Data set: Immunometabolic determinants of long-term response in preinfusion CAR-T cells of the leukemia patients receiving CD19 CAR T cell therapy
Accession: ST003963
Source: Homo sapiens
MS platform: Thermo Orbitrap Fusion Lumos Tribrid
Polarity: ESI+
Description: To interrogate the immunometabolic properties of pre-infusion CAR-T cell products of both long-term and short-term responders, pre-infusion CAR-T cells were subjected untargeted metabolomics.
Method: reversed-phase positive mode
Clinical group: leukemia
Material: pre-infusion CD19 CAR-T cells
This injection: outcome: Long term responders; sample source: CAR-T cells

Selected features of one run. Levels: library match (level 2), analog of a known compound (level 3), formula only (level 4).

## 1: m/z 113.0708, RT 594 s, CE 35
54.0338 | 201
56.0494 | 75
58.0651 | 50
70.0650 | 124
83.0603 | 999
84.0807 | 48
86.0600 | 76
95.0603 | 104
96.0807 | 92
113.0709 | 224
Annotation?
Ion C5H9N2O+, likely [M+H]+ of C5H8N2O; structure open. Estimated probability 0.75.
Peaks:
  113.0709 C5H9N2O+ precursor
  95.0603 C5H7N2+
  86.0600 C4H8NO+
  83.0603 C4H7N2+
  70.0650 C4H8N+
  58.0651 C3H8N+
  56.0494 C3H6N+
  54.0338 C3H4N+

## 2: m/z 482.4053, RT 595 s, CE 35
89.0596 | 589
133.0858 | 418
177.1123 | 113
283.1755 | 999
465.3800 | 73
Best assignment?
Ion C25H56NO7+, likely [M+NH4]+ of C25H52O7; structure open. Likely class: Organooxygen compounds. Estimated probability 0.92.
Peaks:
  283.1755 C12H27O7+
Candidates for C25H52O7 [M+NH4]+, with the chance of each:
  28% CCCCCCCCCCCCCOCCOCCOCCOCCOCCOCCO
  6% CCCCCCCCCCCC(C)OCCOCCOCCOCCOCCOCCO (in silico)
  66% not listed

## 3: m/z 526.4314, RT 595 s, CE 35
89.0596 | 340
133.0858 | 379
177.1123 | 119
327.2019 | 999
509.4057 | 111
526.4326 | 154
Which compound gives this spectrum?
Ion C27H60NO8+, likely [M+NH4]+ of C27H56O8; structure open. Likely class: Organooxygen compounds. Estimated probability 0.91.
Peaks:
  526.4326 C27H60NO8+ precursor
  509.4057 C27H57O8+
  327.2019 C14H31O8+

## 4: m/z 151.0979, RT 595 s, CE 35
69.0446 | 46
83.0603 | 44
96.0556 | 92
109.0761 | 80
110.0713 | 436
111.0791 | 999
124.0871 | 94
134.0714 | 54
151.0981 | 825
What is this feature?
Ion formula C7H11N4+; adduct and structure open. Estimated probability 1.00.
Peaks:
  151.0981 C7H11N4+ precursor
  134.0714 C7H8N3+
  124.0871 C6H10N3+
  110.0713 C5H8N3+
  109.0761 C6H9N2+
  96.0556 C4H6N3+
  83.0603 C4H7N2+
  69.0446 C3H5N2+

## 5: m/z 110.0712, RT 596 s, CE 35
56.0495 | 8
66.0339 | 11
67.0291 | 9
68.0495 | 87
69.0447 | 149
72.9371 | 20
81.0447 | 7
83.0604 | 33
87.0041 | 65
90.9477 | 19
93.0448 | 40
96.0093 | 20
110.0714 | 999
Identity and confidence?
Ion formula C5H8N3+; adduct and structure open. Estimated probability 1.00.
Peaks:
  110.0714 C5H8N3+ precursor
  93.0448 C5H5N2+
  83.0604 C4H7N2+
  81.0447 C4H5N2+
  69.0447 C3H5N2+
  68.0495 C4H6N+
  67.0291 C3H3N2+
  66.0339 C4H4N+
  56.0495 C3H6N+

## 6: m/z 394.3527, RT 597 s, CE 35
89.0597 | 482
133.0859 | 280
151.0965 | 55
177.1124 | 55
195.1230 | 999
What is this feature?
Ion C21H48NO5+, likely [M+NH4]+ of C21H44O5; structure open. Likely class: Organooxygen compounds. Estimated probability 0.98.
Peaks:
  195.1230 C8H19O5+
  151.0965 C6H15O4+
Candidates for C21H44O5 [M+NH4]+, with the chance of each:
  13% 2-[2-[2-(2-tridecoxyethoxy)ethoxy]ethoxy]ethanol, CCCCCCCCCCCCCOCCOCCOCCOCCO
  6% 2-[2-[2-(2-tridecan-7-yloxyethoxy)ethoxy]ethoxy]ethanol, CCCCCCC(CCCCCC)OCCOCCOCCOCCO
  4% CCCCCCCCCCCC(C)OCCOCCOCCOCCO (in silico)
  77% not listed

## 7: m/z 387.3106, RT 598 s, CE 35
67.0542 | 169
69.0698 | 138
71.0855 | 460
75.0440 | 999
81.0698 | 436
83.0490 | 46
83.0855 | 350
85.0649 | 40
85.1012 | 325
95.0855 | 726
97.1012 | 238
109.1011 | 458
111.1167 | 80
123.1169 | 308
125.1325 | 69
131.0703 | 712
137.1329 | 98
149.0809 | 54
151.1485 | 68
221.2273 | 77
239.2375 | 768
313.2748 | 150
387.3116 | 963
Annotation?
Ion C22H43O5+, likely [M+H]+ of C22H42O5; structure open. Estimated probability 0.72.
Peaks:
  387.3116 C22H43O5+ precursor
  239.2375 C16H31O+
  221.2273 C16H29+
  151.1485 C11H19+
  149.0809 C6H13O4+
  137.1329 C10H17+
  131.0703 C6H11O3+
  125.1325 C9H17+
  123.1169 C9H15+
  111.1167 C8H15+
  109.1011 C8H13+
  97.1012 C7H13+
  95.0855 C7H11+
  85.1012 C6H13+
  85.0649 C5H9O+
  83.0855 C6H11+
  83.0490 C5H7O+
  81.0698 C6H9+
  75.0440 C3H7O2+
  71.0855 C5H11+
  69.0698 C5H9+
  67.0542 C5H7+
Candidates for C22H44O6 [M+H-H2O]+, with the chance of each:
  5% [3-(2,3-dihydroxypropoxy)-2-hydroxypropyl] hexadecanoate, CCCCCCCCCCCCCCCC(=O)OCC(O)COCC(O)CO
  95% not listed

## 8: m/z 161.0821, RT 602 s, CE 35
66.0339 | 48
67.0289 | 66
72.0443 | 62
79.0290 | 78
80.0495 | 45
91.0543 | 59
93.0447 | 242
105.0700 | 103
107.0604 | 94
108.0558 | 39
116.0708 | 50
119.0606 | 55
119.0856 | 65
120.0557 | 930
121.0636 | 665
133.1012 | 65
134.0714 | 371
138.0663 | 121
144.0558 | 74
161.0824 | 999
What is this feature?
Ion formula C8H9N4+; adduct and structure open. Estimated probability 1.00.
Peaks:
  161.0824 C8H9N4+ precursor
  144.0558 C8H6N3+
  134.0714 C7H8N3+
  121.0636 C6H7N3+•
  120.0557 C6H6N3+
  119.0606 C7H7N2+
  108.0558 C5H6N3+
  107.0604 C6H7N2+
  93.0447 C5H5N2+
  80.0495 C5H6N+
  79.0290 C4H3N2+
  67.0289 C3H3N2+
  66.0339 C4H4N+

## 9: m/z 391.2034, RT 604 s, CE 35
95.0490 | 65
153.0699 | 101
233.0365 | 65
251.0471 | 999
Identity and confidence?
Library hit: Isodecyl diphenyl phosphate; C22H31O4P; [M+H]+; CC(C)CCCCCCCOP(=O)(Oc1ccccc1)Oc1ccccc1.
Peaks:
  251.0471 C12H12O4P+
  233.0365 C12H10O3P+
  153.0699 C12H9+
  95.0490 C6H7O+

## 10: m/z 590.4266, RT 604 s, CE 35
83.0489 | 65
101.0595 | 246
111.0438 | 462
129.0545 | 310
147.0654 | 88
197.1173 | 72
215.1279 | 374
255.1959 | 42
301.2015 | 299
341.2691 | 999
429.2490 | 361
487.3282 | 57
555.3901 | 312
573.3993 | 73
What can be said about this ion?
Formula C31H56O9 ([M+NH4]+), rings plus double bonds: 4. No structure assigned.
Peaks:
  573.3993 C31H57O9+
  555.3901 C31H55O8+
  341.2691 C20H37O4+
  301.2015 C16H29O5+
  255.1959 C15H27O3+
  215.1279 C11H19O4+
  197.1173 C11H17O3+
  147.0654 C6H11O4+
  129.0545 C6H9O3+
  111.0438 C6H7O2+
  101.0595 C5H9O2+
  83.0489 C5H7O+

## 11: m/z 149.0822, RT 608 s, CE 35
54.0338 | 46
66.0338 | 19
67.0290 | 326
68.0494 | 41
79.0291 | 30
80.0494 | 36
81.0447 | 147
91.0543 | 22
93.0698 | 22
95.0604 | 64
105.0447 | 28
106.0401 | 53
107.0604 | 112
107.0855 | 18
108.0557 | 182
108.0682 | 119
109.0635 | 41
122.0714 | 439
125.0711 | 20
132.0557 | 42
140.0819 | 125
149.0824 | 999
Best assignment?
Ion formula C7H9N4+; adduct and structure open. Estimated probability 1.00.
Peaks:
  149.0824 C7H9N4+ precursor
  132.0557 C7H6N3+
  122.0714 C6H8N3+
  108.0682 C6H8N2+•
  108.0557 C5H6N3+
  107.0604 C6H7N2+
  106.0401 C5H4N3+
  105.0447 C6H5N2+
  95.0604 C5H7N2+
  81.0447 C4H5N2+
  80.0494 C5H6N+
  79.0291 C4H3N2+
  68.0494 C4H6N+
  67.0290 C3H3N2+
  66.0338 C4H4N+
  54.0338 C3H4N+

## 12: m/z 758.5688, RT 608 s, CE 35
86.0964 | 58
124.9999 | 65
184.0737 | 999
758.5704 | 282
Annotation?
Lipid PC 34:2 (C42H80NO8P, [M+H]+); chains and positions are not fixed. Estimated probability 0.99.
Peaks:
  758.5704 C42H81NO8P+ precursor
  184.0737 C5H15NO4P+
  124.9999 C2H6O4P+
  86.0964 C5H12N+

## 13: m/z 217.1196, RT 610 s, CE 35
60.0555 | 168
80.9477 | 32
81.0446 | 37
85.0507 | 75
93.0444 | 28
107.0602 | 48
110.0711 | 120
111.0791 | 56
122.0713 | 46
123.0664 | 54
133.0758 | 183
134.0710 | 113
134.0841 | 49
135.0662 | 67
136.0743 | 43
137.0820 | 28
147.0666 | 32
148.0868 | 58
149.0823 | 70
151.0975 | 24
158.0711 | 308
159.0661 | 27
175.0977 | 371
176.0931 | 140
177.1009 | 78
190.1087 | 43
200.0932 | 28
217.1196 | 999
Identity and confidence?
Ion formula C10H13N6+; adduct and structure open. Estimated probability 1.00.
Peaks:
  217.1196 C10H13N6+ precursor
  200.0932 C10H10N5+
  190.1087 C9H12N5+
  176.0931 C8H10N5+
  175.0977 C9H11N4+
  159.0661 C8H7N4+
  158.0711 C9H8N3+
  151.0975 C7H11N4+
  149.0823 C7H9N4+
  148.0868 C8H10N3+
  147.0666 C7H7N4+
  137.0820 C6H9N4+
  136.0743 C6H8N4+•
  135.0662 C6H7N4+
  134.0841 C8H10N2+•
  134.0710 C7H8N3+
  133.0758 C8H9N2+
  123.0664 C5H7N4+
  122.0713 C6H8N3+
  110.0711 C5H8N3+
  107.0602 C6H7N2+
  93.0444 C5H5N2+
  81.0446 C4H5N2+

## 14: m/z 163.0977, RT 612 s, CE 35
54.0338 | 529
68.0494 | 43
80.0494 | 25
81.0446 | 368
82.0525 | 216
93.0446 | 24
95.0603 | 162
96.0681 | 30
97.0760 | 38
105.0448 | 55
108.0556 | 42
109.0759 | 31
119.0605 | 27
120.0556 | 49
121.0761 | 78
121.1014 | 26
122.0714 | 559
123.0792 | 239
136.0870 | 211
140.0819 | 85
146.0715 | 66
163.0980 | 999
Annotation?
Ion formula C8H11N4+; adduct and structure open. Estimated probability 1.00.
Peaks:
  163.0980 C8H11N4+ precursor
  146.0715 C8H8N3+
  136.0870 C7H10N3+
  123.0792 C6H9N3+•
  122.0714 C6H8N3+
  121.0761 C7H9N2+
  120.0556 C6H6N3+
  119.0605 C7H7N2+
  109.0759 C6H9N2+
  108.0556 C5H6N3+
  105.0448 C6H5N2+
  97.0760 C5H9N2+
  95.0603 C5H7N2+
  93.0446 C5H5N2+
  81.0446 C4H5N2+
  80.0494 C5H6N+
  68.0494 C4H6N+
  54.0338 C3H4N+

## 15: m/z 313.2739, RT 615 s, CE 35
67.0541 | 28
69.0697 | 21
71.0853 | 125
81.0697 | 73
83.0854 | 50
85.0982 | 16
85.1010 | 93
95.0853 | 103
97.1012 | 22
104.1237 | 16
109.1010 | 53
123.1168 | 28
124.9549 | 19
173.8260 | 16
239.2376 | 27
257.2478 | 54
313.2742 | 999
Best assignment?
Ion formula C19H37O3+; adduct and structure open. Likely class: Glycerolipids. Estimated probability 1.00.
Peaks:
  313.2742 C19H37O3+ precursor
  257.2478 C16H33O2+
  239.2376 C16H31O+
  123.1168 C9H15+
  109.1010 C8H13+
  97.1012 C7H13+
  95.0853 C7H11+
  85.1010 C6H13+
  83.0854 C6H11+
  81.0697 C6H9+
  71.0853 C5H11+
  69.0697 C5H9+
  67.0541 C5H7+

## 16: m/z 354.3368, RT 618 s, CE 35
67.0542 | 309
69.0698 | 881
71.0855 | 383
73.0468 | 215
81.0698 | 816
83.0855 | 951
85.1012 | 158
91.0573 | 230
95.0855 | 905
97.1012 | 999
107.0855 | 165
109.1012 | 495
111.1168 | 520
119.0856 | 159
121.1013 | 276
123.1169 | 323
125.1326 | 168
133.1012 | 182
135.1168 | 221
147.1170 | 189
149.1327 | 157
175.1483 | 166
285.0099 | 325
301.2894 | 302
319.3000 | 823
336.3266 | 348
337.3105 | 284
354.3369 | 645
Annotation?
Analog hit: FA 22:1 amide | [M+H]+ | delta +15.9949 | +O. (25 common, 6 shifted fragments) Ion C22H44NO2+, neutral C22H43NO2. The formula is firmer than the structure.
Peaks:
  354.3369 C22H44NO2+ precursor
  337.3105 C22H41O2+
  319.3000 C22H39O+
  149.1327 C11H17+
  135.1168 C10H15+
  125.1326 C9H17+
  123.1169 C9H15+
  121.1013 C9H13+
  111.1168 C8H15+
  109.1012 C8H13+
  107.0855 C8H11+
  97.1012 C7H13+
  95.0855 C7H11+
  85.1012 C6H13+
  83.0855 C6H11+
  81.0698 C6H9+
  71.0855 C5H11+
  69.0698 C5H9+
  67.0542 C5H7+

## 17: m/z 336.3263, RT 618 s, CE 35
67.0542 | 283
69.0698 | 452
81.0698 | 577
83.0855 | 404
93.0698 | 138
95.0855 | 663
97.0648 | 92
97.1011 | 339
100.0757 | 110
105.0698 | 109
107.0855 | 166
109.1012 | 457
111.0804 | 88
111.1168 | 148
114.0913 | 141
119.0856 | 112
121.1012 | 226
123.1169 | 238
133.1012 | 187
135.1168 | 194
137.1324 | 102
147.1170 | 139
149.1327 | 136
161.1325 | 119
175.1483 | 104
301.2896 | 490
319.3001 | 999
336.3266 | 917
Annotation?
Ion formula C22H42NO+; adduct and structure open. Estimated probability 0.98. May be an in-source fragment of 16.
Peaks:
  336.3266 C22H42NO+ precursor
  319.3001 C22H39O+
  301.2896 C22H37+
  175.1483 C13H19+
  161.1325 C12H17+
  149.1327 C11H17+
  147.1170 C11H15+
  137.1324 C10H17+
  135.1168 C10H15+
  133.1012 C10H13+
  123.1169 C9H15+
  121.1012 C9H13+
  119.0856 C9H11+
  114.0913 C6H12NO+
  111.1168 C8H15+
  111.0804 C7H11O+
  109.1012 C8H13+
  107.0855 C8H11+
  105.0698 C8H9+
  100.0757 C5H10NO+
  97.1011 C7H13+
  97.0648 C6H9O+
  95.0855 C7H11+
  93.0698 C7H9+
  83.0855 C6H11+
  81.0698 C6H9+
  69.0698 C5H9+
  67.0542 C5H7+

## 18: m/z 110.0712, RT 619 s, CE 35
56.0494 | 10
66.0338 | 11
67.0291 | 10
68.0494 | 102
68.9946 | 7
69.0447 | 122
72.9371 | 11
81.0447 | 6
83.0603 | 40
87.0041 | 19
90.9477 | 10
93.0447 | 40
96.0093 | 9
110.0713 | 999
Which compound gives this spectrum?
Ion formula C5H8N3+; adduct and structure open. Estimated probability 1.00.
Peaks:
  110.0713 C5H8N3+ precursor
  93.0447 C5H5N2+
  83.0603 C4H7N2+
  81.0447 C4H5N2+
  69.0447 C3H5N2+
  68.0494 C4H6N+
  67.0291 C3H3N2+
  66.0338 C4H4N+
  56.0494 C3H6N+

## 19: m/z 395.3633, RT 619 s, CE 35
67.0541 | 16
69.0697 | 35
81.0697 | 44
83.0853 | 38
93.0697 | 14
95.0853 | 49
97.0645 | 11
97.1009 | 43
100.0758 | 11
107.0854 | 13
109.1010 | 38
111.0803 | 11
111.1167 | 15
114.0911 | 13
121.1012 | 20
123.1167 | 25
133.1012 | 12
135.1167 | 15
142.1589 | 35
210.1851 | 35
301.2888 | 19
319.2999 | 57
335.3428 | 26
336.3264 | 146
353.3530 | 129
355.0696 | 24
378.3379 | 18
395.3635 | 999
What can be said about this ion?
Ion formula probably C24H47N2O2+. Estimated probability 0.78.
Peaks:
  395.3635 C24H47N2O2+ precursor
  353.3530 C22H45N2O+
  336.3264 C22H42NO+
  335.3428 C22H43N2+
  319.2999 C22H39O+
  301.2888 C22H37+
  210.1851 C13H24NO+
  142.1589 C9H20N+
  135.1167 C10H15+
  133.1012 C10H13+
  123.1167 C9H15+
  121.1012 C9H13+
  114.0911 C6H12NO+
  111.1167 C8H15+
  111.0803 C7H11O+
  109.1010 C8H13+
  107.0854 C8H11+
  100.0758 C5H10NO+
  97.1009 C7H13+
  97.0645 C6H9O+
  95.0853 C7H11+
  93.0697 C7H9+
  83.0853 C6H11+
  81.0697 C6H9+
  69.0697 C5H9+
  67.0541 C5H7+

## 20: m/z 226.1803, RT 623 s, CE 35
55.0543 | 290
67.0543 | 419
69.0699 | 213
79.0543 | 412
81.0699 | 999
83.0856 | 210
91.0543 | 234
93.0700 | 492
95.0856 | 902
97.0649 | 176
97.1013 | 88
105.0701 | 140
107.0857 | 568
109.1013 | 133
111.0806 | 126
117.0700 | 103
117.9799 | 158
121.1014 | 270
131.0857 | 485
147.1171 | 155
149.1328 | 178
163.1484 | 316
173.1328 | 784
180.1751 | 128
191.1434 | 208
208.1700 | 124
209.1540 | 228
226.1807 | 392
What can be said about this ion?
Ion formula C13H24NO2+; adduct and structure open. Estimated probability 1.00.
Peaks:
  226.1807 C13H24NO2+ precursor
  209.1540 C13H21O2+
  208.1700 C13H22NO+
  191.1434 C13H19O+
  180.1751 C12H22N+
  173.1328 C13H17+
  163.1484 C12H19+
  149.1328 C11H17+
  147.1171 C11H15+
  131.0857 C10H11+
  121.1014 C9H13+
  117.0700 C9H9+
  111.0806 C7H11O+
  109.1013 C8H13+
  107.0857 C8H11+
  105.0701 C8H9+
  97.1013 C7H13+
  97.0649 C6H9O+
  95.0856 C7H11+
  93.0700 C7H9+
  91.0543 C7H7+
  83.0856 C6H11+
  81.0699 C6H9+
  79.0543 C6H7+
  69.0699 C5H9+
  67.0543 C5H7+
  55.0543 C4H7+

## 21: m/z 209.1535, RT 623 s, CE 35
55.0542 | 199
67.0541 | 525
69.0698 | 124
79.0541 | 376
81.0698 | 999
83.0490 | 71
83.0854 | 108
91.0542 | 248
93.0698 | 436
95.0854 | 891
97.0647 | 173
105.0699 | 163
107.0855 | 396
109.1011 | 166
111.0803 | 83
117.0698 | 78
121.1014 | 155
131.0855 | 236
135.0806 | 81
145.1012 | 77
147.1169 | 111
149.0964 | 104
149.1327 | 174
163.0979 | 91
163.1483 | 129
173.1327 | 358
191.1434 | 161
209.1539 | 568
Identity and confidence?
Ion formula C13H21O2+; adduct and structure open. Estimated probability 1.00. Co-elutes with 20, which gives this ion as a fragment: possibly formed in the source.
Peaks:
  209.1539 C13H21O2+ precursor
  191.1434 C13H19O+
  173.1327 C13H17+
  163.1483 C12H19+
  149.1327 C11H17+
  149.0964 C10H13O+
  147.1169 C11H15+
  145.1012 C11H13+
  135.0806 C9H11O+
  131.0855 C10H11+
  121.1014 C9H13+
  111.0803 C7H11O+
  109.1011 C8H13+
  107.0855 C8H11+
  105.0699 C8H9+
  97.0647 C6H9O+
  95.0854 C7H11+
  93.0698 C7H9+
  91.0542 C7H7+
  83.0854 C6H11+
  83.0490 C5H7O+
  81.0698 C6H9+
  79.0541 C6H7+
  69.0698 C5H9+
  67.0541 C5H7+
  55.0542 C4H7+

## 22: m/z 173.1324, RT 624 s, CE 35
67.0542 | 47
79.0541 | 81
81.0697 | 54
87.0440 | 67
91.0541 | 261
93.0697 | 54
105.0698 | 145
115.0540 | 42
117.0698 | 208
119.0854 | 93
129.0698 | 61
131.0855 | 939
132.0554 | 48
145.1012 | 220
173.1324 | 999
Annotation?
Ion formula C13H17+; adduct and structure open. Estimated probability 0.99.
Peaks:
  173.1324 C13H17+ precursor
  145.1012 C11H13+
  131.0855 C10H11+
  129.0698 C10H9+
  119.0854 C9H11+
  117.0698 C9H9+
  115.0540 C9H7+
  105.0698 C8H9+
  93.0697 C7H9+
  91.0541 C7H7+
  81.0697 C6H9+
  79.0541 C6H7+
  67.0542 C5H7+
